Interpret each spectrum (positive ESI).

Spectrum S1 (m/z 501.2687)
(86.0965; 35) <C5H12N+>
(87.0555; 18) <C3H7N2O+>
(116.0705; 5) <C5H10NO2+>
(157.1337; 55) <C8H17N2O+>
(167.0815; 5) <C8H11N2O2+>
(185.0925; 5) <C8H13N2O3+>
(185.1285; 29) <C9H17N2O2+>
(187.1079; 15) <C8H15N2O3+>
(195.0766; 7) <C9H11N2O3+>
(198.0875; 7) <C8H12N3O3+>
(203.1026; 100) <C8H15N2O4+>
(212.1035; 9) <C9H14N3O3+>
(216.0978; 4)
(241.0823; 15) <C10H13N2O5+>
(256.1295; 4) <C11H18N3O4+>
(282.1080; 4) <C12H16N3O5+>
(283.0925; 19) <C12H15N2O6+>
(299.1349; 13) <C12H19N4O5+>
(299.1713; 20)
(300.1187; 11) <C12H18N3O6+>
(317.1456; 26) <C12H21N4O6+ (C9H16N2O2 lost)>
(441.1984; 7) <C19H29N4O8+ (C2H8N2 lost)>
Ion C21H37N6O8+, likely [M+H]+ of C21H36N6O8; structure open. Likely class: Polypeptides. Confidence 1.00. RT 0.7 min.

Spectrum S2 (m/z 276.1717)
(84.0446; 2)
(84.0810; 22) <C5H10N+ (C10H12N2O2 lost)>
(86.0966; 5) <C5H12N+ (C10H10N2O2 lost)>
(91.0543; 14) <C7H7+ (C8H15N3O2 lost)>
(112.0757; 7) <C6H10NO+ (C9H12N2O lost)>
(120.0808; 19) <C8H10N+ (C7H12N2O2 lost)>
(129.1022; 10) <C6H13N2O+ (C9H9NO lost)>
(130.0652; 6) <C9H8N+ (C6H14N2O2 lost)>
(138.0551; 1)
(147.0919; 1)
(157.0762; 2)
(173.1286; 3)
(175.0867; 21) <C10H11N2O+ (C5H11NO lost)>
(183.1492; 1)
(186.1279; 6) <C13H16N+ (C2H6N2O2 lost)>
(203.0815; 8) <C11H11N2O2+ (C4H11N lost)>
(214.1229; 2)
(231.1494; 20) <C14H19N2O+ (CH3NO lost)>
(259.1442; 100) <C15H19N2O2+ (NH3 lost)>
(276.1707; 58) <C15H22N3O2+ precursor>
Composition C15H22N3O2+; not identified further. Likely class: Carboxylic acids and derivatives. Confidence 1.00. RT 0.7 min.
Ranked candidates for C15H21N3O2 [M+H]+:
- 3-(4-aminobutyl)-6-benzylpiperazine-2,5-dione, NCCCCC1NC(=O)C(Cc2ccccc2)NC1=O 0.41
- not listed 0.59

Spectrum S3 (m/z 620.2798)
(84.0446; 54) <C4H6NO+>
(86.0966; 100) <C5H12N+>
(102.0551; 60) <C4H8NO2+>
(130.0500; 34) <C5H8NO3+>
(142.1229; 20) <C8H16NO+>
(148.0605; 83) <C5H10NO4+>
(152.1075; 10) <C9H14NO+>
(187.1444; 26) <C9H19N2O2+>
(195.0767; 20) <C9H11N2O3+>
(197.1284; 75) <C10H17N2O2+>
(203.1027; 14) <C8H15N2O4+>
(213.0868; 28) <C9H13N2O4+>
(215.1392; 28) <C10H19N2O3+>
(231.0979; 27) <C9H15N2O5+>
(241.0824; 59) <C10H13N2O5+>
(259.0926; 82) <C10H15N2O6+>
(277.1033; 11) <C10H17N2O7+>
(326.1708; 33) <C15H24N3O5+>
(360.1416; 13)
(388.1347; 15) <C15H22N3O9+>
(473.2226; 12) <C19H37O13+ (C6H5N5 lost)>
(620.2768; 15) <C25H42N5O13+ precursor>
Ion C25H42N5O13+, likely [M+H]+ of C25H41N5O13; structure open. Likely class: Polypeptides. Confidence 0.99. RT 0.7 min.
Ranked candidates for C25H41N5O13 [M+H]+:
- CC(C)CC(N)C(=O)NC(C(=O)NC(CCC(=O)O)C(=O)NC(CCC(=O)O)C(=O)NC(CCC(=O)O)C(=O)O)C(C)O (in silico) 0.09
- CCC(C)C(N)C(=O)NC(C(=O)NC(CCC(=O)O)C(=O)NC(CCC(=O)O)C(=O)NC(CCC(=O)O)C(=O)O)C(C)O (in silico) 0.04
- not listed 0.87

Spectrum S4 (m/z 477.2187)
(84.0445; 19) <C4H6NO+>
(86.0966; 46) <C5H12N+>
(101.0711; 8) <C4H9N2O+>
(102.0551; 18) <C4H8NO2+>
(116.0705; 5) <C5H10NO2+>
(118.0863; 25) <C5H12NO2+>
(140.0706; 32) <C7H10NO2+>
(159.0765; 5) <C6H11N2O3+>
(168.0657; 21) <C8H10NO3+>
(183.1130; 54) <C9H15N2O2+>
(185.0922; 14) <C8H13N2O3+>
(203.1027; 83) <C8H15N2O4+>
(211.1080; 6) <C10H15N2O3+>
(213.0871; 7) <C9H13N2O4+>
(229.1186; 100) <C10H17N2O4+>
(231.0978; 68) <C9H15N2O5+>
(231.1707; 19) <C11H23N2O3+>
(241.0820; 5) <C10H13N2O5+>
(247.1302; 18)
(250.1166; 7)
(251.1514; 4) <C12H19N4O2+>
(360.1405; 15) <C14H22N3O8+ (C5H11NO2 lost)>
Ion C19H33N4O10+, likely [M+H]+ of C19H32N4O10; structure open. Likely class: Polypeptides. Confidence 0.98. RT 0.7 min.
Ranked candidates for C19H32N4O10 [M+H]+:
- CC(C)C(NC(=O)C(CCC(=O)O)NC(=O)C(CCC(=O)O)NC(=O)C(N)C(C)O)C(=O)O (in silico) 0.16
- not listed 0.84

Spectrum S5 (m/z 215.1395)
(84.0446; 2)
(85.0398; 3)
(86.0966; 22) <C5H12N+ (C5H7NO3 lost)>
(101.0711; 3)
(102.0550; 2)
(113.0711; 4) <C5H9N2O+ (C5H10O2 lost)>
(114.0916; 2)
(116.0707; 100) <C5H10NO2+ (C5H9NO lost)>
(121.0650; 2)
(125.0710; 4) <C6H9N2O+ (C4H10O2 lost)>
(126.1278; 3)
(127.0866; 4)
(133.0317; 4)
(141.0660; 4) <C6H9N2O2+ (C4H10O lost)>
(141.1023; 24) <C7H13N2O+ (C3H6O2 lost)>
(141.1386; 10) <C8H17N2+ (C2H2O3 lost)>
(169.0610; 13)
(169.1337; 50) <C9H17N2O+ (CH2O2 lost)>
(187.1444; 5) <C9H19N2O2+ (CO lost)>
(197.0920; 3)
(197.1286; 22) <C10H17N2O2+ (H2O lost)>
(215.1392; 28) <C10H19N2O3+ precursor>
Composition C10H19N2O3+; not identified further. Likely class: Carboxylic acids and derivatives. Possibly formed in the source. Confidence 1.00. RT 0.7 min.

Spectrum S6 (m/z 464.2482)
(86.0966; 8) <C5H12N+>
(87.0999; 2)
(102.0550; 1)
(120.0810; 2)
(138.0526; 4) <C5H9NNaO2+>
(150.0522; 2)
(155.0431; 2) <C4H8N2NaO3+>
(185.1649; 1)
(232.1743; 1)
(246.0813; 1)
(252.0958; 2) <C9H15N3NaO4+>
(253.1524; 6) <C11H22N2NaO3+>
(304.1998; 3) <C15H27N3NaO2+ (C5H8N2O4 lost)>
(331.2117; 1)
(332.1955; 2) <C16H27N3NaO3+ (C4H8N2O3 lost)>
(349.2222; 4) <C16H30N4NaO3+ (C4H5NO3 lost)>
(350.2057; 12) <C16H29N3NaO4+ (C4H6N2O2 lost)>
(359.2420; 3)
(375.2369; 50) <C18H32N4NaO3+ (C2H3NO3 lost)>
(403.2314; 2)
(447.2216; 49) <C20H32N4NaO6+ (NH3 lost)>
(464.2483; 100) <C20H35N5NaO6+ precursor>
Ion C20H35N5NaO6+, likely [M+Na]+ of C20H35N5O6; structure open. Confidence 0.98. RT 0.7 min.
Ranked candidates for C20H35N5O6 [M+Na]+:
- CC(C)CC(N)C(=O)NC(C(=O)N1CCCC1C(=O)NC(CC(N)=O)C(=O)O)C(C)C (in silico) 0.13
- CCC(C)C(N)C(=O)NC(C(=O)N1CCCC1C(=O)NC(CC(N)=O)C(=O)O)C(C)C (in silico) 0.03
- not listed 0.84

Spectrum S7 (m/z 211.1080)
(84.0446; 4)
(84.0810; 3)
(85.0398; 34) <C3H5N2O+ (C7H10O2 lost)>
(86.0965; 4)
(96.0809; 8) <C6H10N+ (C4H5NO3 lost)>
(113.0346; 20) <C4H5N2O2+ (C6H10O lost)>
(113.1074; 35) <C6H13N2+ (C4H2O3 lost)>
(124.0758; 3)
(138.0914; 1)
(141.1022; 100) <C7H13N2O+ (C3H2O2 lost)>
(155.1179; 2)
(169.0973; 33) <C8H13N2O2+ (C2H2O lost)>
(183.1130; 5) <C9H15N2O2+ (CO lost)>
(211.1079; 24) <C10H15N2O3+ precursor>
Composition C10H15N2O3+; not identified further. Likely class: Carboxylic acids and derivatives. Confidence 0.94. RT 0.7 min.

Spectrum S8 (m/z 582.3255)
(84.0445; 5) <C4H6NO+>
(84.0809; 26) <C5H10N+>
(129.0659; 5) <C5H9N2O2+>
(129.1022; 100) <C6H13N2O+>
(169.1338; 1)
(195.0770; 1)
(195.1128; 1)
(215.1393; 20) <C10H19N2O3+>
(222.1237; 2)
(226.1550; 1)
(240.0986; 2)
(240.1344; 8) <C11H18N3O3+>
(343.2343; 2)
(351.1660; 2)
(368.1928; 3)
(465.2456; 2)
(564.3172; 1)
(582.3250; 30) <C26H44N7O8+ precursor>
Composition C26H44N7O8+; not identified further. Likely class: Polypeptides. Confidence 0.99. RT 0.8 min.

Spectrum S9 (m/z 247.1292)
(84.0445; 2)
(86.0965; 100) <C5H12N+ (C5H7NO5 lost)>
(88.0394; 17) <C3H6NO2+ (C7H13NO3 lost)>
(104.0529; 34)
(110.0237; 3)
(116.0706; 58) <C5H10NO2+ (C5H9NO3 lost)>
(118.0863; 6) <C5H12NO2+ (C5H7NO3 lost)>
(132.1019; 50) <C6H14NO2+ (C4H5NO3 lost)>
(138.0913; 3)
(141.1022; 10) <C7H13N2O+ (C3H6O4 lost)>
(155.1179; 11) <C8H15N2O+ (C2H4O4 lost)>
(156.1021; 3)
(158.0602; 3)
(166.0864; 10) <C9H12NO2+ (CH7NO3 lost)>
(183.1129; 11) <C9H15N2O2+ (CH2O2 + H2O lost)>
(184.0968; 4) <C9H14NO3+ (CH5NO2 lost)>
(187.1077; 6) <C8H15N2O3+ (C2H4O2 lost)>
(199.1077; 5) <C9H15N2O3+ (CH4O2 lost)>
(201.1232; 76) <C9H17N2O3+ (CH2O2 lost)>
(212.0918; 7) <C10H14NO4+ (H2O + NH3 lost)>
(229.1184; 6) <C10H17N2O4+ (H2O lost)>
(247.1293; 14) <C10H19N2O5+ precursor>
Composition C10H19N2O5+; not identified further. Confidence 1.00. RT 0.8 min.

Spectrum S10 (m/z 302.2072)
(84.0809; 6) <C5H10N+>
(86.0966; 100) <C5H12N+>
(102.0916; 1)
(116.0706; 2)
(128.1072; 5) <C7H14NO+ (C7H14N2O3 lost)>
(129.1021; 3)
(130.0865; 4) <C6H12NO2+ (C8H16N2O2 lost)>
(132.0656; 3)
(147.1129; 4) <C6H15N2O2+ (C8H13NO2 lost)>
(185.1650; 75) <C10H21N2O+ (C4H7NO3 lost)>
(189.1236; 10) <C8H17N2O3+ (C6H11NO lost)>
(203.1393; 6) <C9H19N2O3+ (C5H9NO lost)>
(213.1599; 27) <C11H21N2O2+ (C3H7NO2 lost)>
(302.2089; 4) <C14H28N3O4+ precursor>
Ion C14H28N3O4+, likely [M+H]+ of C14H27N3O4; structure open. Likely class: Polypeptides. Confidence 0.98. RT 0.8 min.

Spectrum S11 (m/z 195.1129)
(84.0808; 1) <C5H10N+ (C5H5NO2 lost)>
(98.0601; 12) <C5H8NO+ (C5H7NO lost)>
(109.0758; 1) <C6H9N2+ (C4H6O2 lost)>
(112.0869; 3)
(120.0443; 1) <C7H6NO+ (C3H9NO lost)>
(125.0710; 1) <C6H9N2O+ (C4H6O lost)>
(151.1231; 1) <C9H15N2+ (CO2 lost)>
(177.1028; 1) <C10H13N2O+ (H2O lost)>
(195.1128; 100) <C10H15N2O2+ precursor>
Composition C10H15N2O2+; not identified further. Confidence 0.96. RT 0.8 min.

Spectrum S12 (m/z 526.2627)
(83.0606; 3)
(86.0966; 22) <C5H12N+>
(93.0448; 3)
(110.0714; 100) <C5H8N3+>
(138.0664; 3)
(156.0770; 5) <C6H10N3O2+>
(166.0613; 2)
(169.0610; 5) <C7H9N2O3+>
(181.1086; 3)
(187.0713; 5) <C7H11N2O4+>
(209.1035; 14) <C9H13N4O2+>
(227.1142; 43) <C9H15N4O3+>
(251.1505; 2)
(290.1616; 2)
(340.1983; 2)
(391.2093; 5)
(397.2198; 4)
(409.2203; 3)
(419.2040; 5) <C19H27N6O5+ (C3H9NO3 lost)>
(437.2147; 7) <C19H29N6O6+ (C3H7NO2 lost)>
(508.2516; 15) <C22H34N7O7+ (H2O lost)>
(526.2627; 21) <C22H36N7O8+ precursor>
Ion C22H36N7O8+, likely [M+H]+ of C22H35N7O8; structure open. Likely class: Polypeptides. Confidence 1.00. RT 0.8 min.
Ranked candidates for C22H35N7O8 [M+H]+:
- CCC(C)C(NC(=O)CNC(=O)C(N)CCC(=O)O)C(=O)NC(Cc1cnc[nH]1)C(=O)NC(C)C(=O)O (in silico) 0.14
- CC(C)CC(NC(=O)CNC(=O)C(N)CCC(=O)O)C(=O)NC(Cc1cnc[nH]1)C(=O)NC(C)C(=O)O 0.08
- not listed 0.78

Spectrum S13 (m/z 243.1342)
(84.0446; 64) <C4H6NO+ (C7H13NO3 lost)>
(84.0810; 4) <C5H10N+ (C6H9NO4 lost)>
(85.0842; 2)
(86.0966; 100) <C5H12N+ (C6H7NO4 lost)>
(87.1000; 1)
(113.0346; 1)
(113.0711; 2)
(113.1073; 1)
(129.0659; 8) <C5H9N2O2+ (C6H10O2 lost)>
(129.1020; 2)
(132.1020; 62) <C6H14NO2+ (C5H5NO2 lost)>
(141.0659; 8) <C6H9N2O2+ (C5H10O2 lost)>
(141.1020; 3)
(142.1058; 3)
(151.1230; 2)
(152.1071; 1)
(170.1016; 2)
(197.1286; 64) <C10H17N2O2+ (CH2O2 lost)>
(198.1685; 6)
(225.1235; 3)
(226.1634; 29)
(243.1342; 21) <C11H19N2O4+ precursor>
Composition C11H19N2O4+; not identified further. Likely class: Carboxylic acids and derivatives. Confidence 1.00. RT 0.8 min.

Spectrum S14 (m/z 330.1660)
(84.0446; 15) <C4H6NO+>
(84.0810; 2)
(86.0966; 7) <C5H12N+>
(102.0551; 32) <C4H8NO2+>
(116.0707; 20) <C5H10NO2+>
(120.0656; 100) <C4H10NO3+>
(129.1023; 1)
(130.0501; 2)
(138.0915; 6) <C8H12NO+ (C6H12N2O5 lost)>
(141.1022; 1)
(155.1180; 5) <C8H15N2O+ (C6H9NO5 lost)>
(183.1130; 63) <C9H15N2O2+ (C5H9NO4 lost)>
(187.1078; 6) <C8H15N2O3+ (C6H9NO3 lost)>
(201.1237; 3)
(211.1082; 7) <C10H15N2O3+ (C4H9NO3 lost)>
(211.1427; 2)
(217.1186; 13) <C9H17N2O4+ (C5H7NO2 lost)>
(284.0925; 3)
(302.1025; 2)
(312.1556; 12) <C14H22N3O5+ (H2O lost)>
(330.1655; 2) <C14H24N3O6+ precursor>
Composition C14H24N3O6+; not identified further. Confidence 1.00. RT 0.8 min.

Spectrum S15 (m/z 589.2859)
(86.0966; 4)
(105.0658; 8) <C3H9N2O2+>
(115.0501; 4) <C4H7N2O2+>
(171.0768; 3)
(173.1283; 3)
(187.1078; 100) <C8H15N2O3+>
(188.1115; 6)
(200.0551; 3)
(202.0824; 7) <C7H12N3O4+>
(203.0662; 5) <C7H11N2O5+>
(203.0853; 4)
(268.0923; 13) <C11H14N3O5+>
(285.1191; 12)
(286.0999; 24) <C6H16N5O8+>
(286.1736; 5) <C8H24N5O6+>
(303.1297; 5)
(304.1145; 5) <C11H18N3O7+>
(357.1754; 7) <C14H29O10+>
(375.1886; 7) <C15H27N4O7+>
(385.1708; 18)
(403.1820; 10) <C16H27N4O8+ (C8H14N2O3 lost)>
(589.2782; 4) <C24H41N6O11+ precursor>
Ion C24H41N6O11+, likely [M+H]+ of C24H40N6O11; structure open. Likely class: Carboxylic acids and derivatives. Confidence 0.91. RT 0.9 min.
Ranked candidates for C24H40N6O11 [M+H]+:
- CC(NC(=O)C1CCCN1C(=O)C(NC(=O)C(NC(=O)C(CC(=O)O)NC(=O)C(N)CO)C(C)O)C(C)C)C(=O)O (in silico) 0.11
- not listed 0.89

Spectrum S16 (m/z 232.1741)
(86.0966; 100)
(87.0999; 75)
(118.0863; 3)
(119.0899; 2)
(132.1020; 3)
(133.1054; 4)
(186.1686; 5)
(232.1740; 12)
Not annotated. RT 0.9 min.

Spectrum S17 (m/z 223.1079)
(84.0446; 1)
(103.0542; 1) <C8H7+ (C3H8N2O3 lost)>
(120.0809; 100) <C8H10N+ phenylalanine immonium>
(131.0491; 2) <C9H7O+ (C2H8N2O2 lost)>
(149.0598; 2) <C9H9O2+ (C2H6N2O lost)>
(166.0865; 49) <C9H12NO2+ (C2H3NO lost)>
(177.1024; 17) <C10H13N2O+ (CH2O2 lost)>
(223.1078; 3) <C11H15N2O3+ precursor>
[M+H]+ of Glycyl-L-phenylalanine (C11H14N2O3); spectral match. NCC(=O)NC(Cc1ccccc1)C(=O)O Regioisomers cannot be ruled out by MS2. Compound class: Carboxylic acids and derivatives. RT 0.9 min.

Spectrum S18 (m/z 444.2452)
(84.0446; 1)
(86.0966; 4) <C5H12N+>
(87.0554; 2)
(101.0710; 1)
(115.0867; 1)
(130.0499; 10) <C5H8NO3+>
(147.0765; 38) <C5H11N2O3+>
(173.1286; 13) <C8H17N2O2+>
(201.1235; 1)
(227.1029; 9) <C10H15N2O4+>
(244.1294; 100) <C10H18N3O4+>
Ion C19H34N5O7+, likely [M+H]+ of C19H33N5O7; structure open. Confidence 0.99. RT 0.9 min.
Ranked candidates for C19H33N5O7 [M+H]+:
- CCC(C)C(NC(=O)C(N)CO)C(=O)N1CCCC1C(=O)NC(CCC(N)=O)C(=O)O (in silico) 0.13
- CC(C)CC(NC(=O)C(N)CO)C(=O)N1CCCC1C(=O)NC(CCC(N)=O)C(=O)O (in silico) 0.06
- not listed 0.81

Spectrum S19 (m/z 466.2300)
(86.0965; 2) <C5H12N+>
(110.0714; 4) <C5H8N3+>
(138.0526; 5) <C5H9NNaO2+>
(146.0602; 2) <C9H8NO+>
(147.0639; 2) <C5H8N4Na+>
(169.0585; 2) <C5H10N2NaO3+>
(188.0707; 8) <C11H10NO2+>
(189.0740; 7)
(205.0981; 2)
(206.1010; 2) <C7H13N5NaO+>
(211.1060; 3) <C8H16N2NaO3+>
(241.1161; 13) <C9H18N2NaO4+>
(266.1110; 3) <C10H17N3NaO4+>
(308.1577; 5)
(320.1582; 3) <C14H23N3NaO4+ (C5H10N2O3 lost)>
(338.1688; 26) <C14H25N3NaO5+ (C5H8N2O2 lost)>
(351.1705; 2)
(391.1955; 7) <C17H28N4NaO5+ (C2H5NO2 lost)>
(421.2061; 20) <C18H30N4NaO6+ (CH3NO lost)>
(436.2166; 4) <C18H31N5NaO6+ (CH2O lost)>
(449.1999; 9) <C19H30N4NaO7+ (NH3 lost)>
(466.2273; 100) <C19H33N5NaO7+ precursor>
Ion C19H33N5NaO7+, likely [M+Na]+ of C19H33N5O7; structure open. Confidence 0.99. RT 1.0 min.

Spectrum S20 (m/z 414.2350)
(84.0446; 2)
(84.0809; 2)
(86.0966; 9) <C5H12N+>
(101.0710; 2)
(115.0866; 2)
(116.0705; 1)
(129.1025; 2)
(130.0500; 11) <C5H8NO3+>
(143.1180; 9) <C7H15N2O+>
(147.0765; 39) <C5H11N2O3+>
(171.1123; 1)
(226.1190; 2)
(227.1028; 9) <C10H15N2O4+ (C8H17N3O2 lost)>
(244.1294; 100) <C10H18N3O4+ (C8H14N2O2 lost)>
Ion C18H32N5O6+, likely [M+H]+ of C18H31N5O6; structure open. Likely class: Polypeptides. Confidence 0.97. RT 1.0 min.
Ranked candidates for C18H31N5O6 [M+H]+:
- CC(C)CC(NC(=O)CN)C(=O)N1CCCC1C(=O)NC(CCC(N)=O)C(=O)O (in silico) 0.06
- CCC(C)C(NC(=O)CN)C(=O)N1CCCC1C(=O)NC(CCC(N)=O)C(=O)O (in silico) 0.05
- not listed 0.89

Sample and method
Species: Bacillus cereus
Instrument: Q Exactive
Preparation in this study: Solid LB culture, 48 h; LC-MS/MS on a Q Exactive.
Medium: LB agar
Time: 48 h
Genotype: tasA mutant
Strain: AH187
Data set: Baccereus
